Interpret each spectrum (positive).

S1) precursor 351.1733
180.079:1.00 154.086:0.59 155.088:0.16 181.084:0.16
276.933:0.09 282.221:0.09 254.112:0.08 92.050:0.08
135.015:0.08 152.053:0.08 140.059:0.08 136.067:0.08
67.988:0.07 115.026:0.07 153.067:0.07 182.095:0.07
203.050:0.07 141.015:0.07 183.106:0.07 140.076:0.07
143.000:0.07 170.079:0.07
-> C21H22N2O3, seen as [M+H]+; assigned to O=C(O)C1=CCCN(CCON=C(c2ccccc2)c2ccccc2)C1. (p = 0.97). RT = 3.5 min.
Ranked candidates for C21H22N2O3 [M+H]+: O=C(O)C1=CCCN(CCON=C(c2ccccc2)c2ccccc2)C1 (97%); other (3%)

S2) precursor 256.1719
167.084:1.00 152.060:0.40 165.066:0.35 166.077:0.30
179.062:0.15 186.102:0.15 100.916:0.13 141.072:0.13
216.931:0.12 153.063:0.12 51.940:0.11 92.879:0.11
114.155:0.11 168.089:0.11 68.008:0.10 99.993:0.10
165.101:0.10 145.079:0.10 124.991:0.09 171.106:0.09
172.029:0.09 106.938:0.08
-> Composition C17H22NO+; not identified further. (p = 0.91). RT = 3.3 min

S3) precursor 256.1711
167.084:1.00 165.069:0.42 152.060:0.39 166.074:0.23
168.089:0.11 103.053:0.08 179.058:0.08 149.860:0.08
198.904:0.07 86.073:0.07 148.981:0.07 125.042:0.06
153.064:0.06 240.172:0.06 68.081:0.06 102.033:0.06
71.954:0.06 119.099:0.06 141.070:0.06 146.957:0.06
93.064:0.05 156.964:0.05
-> Composition C17H22NO+; not identified further. Likely class: Benzene and substituted derivatives. (p = 1.00). RT = 3.3 min

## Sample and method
Mass spectrometer: maXis
Dose: 10 µM
Extract: methanol
Run type: standard
Dataset: NIH Pharmacologically Active Library
Accession: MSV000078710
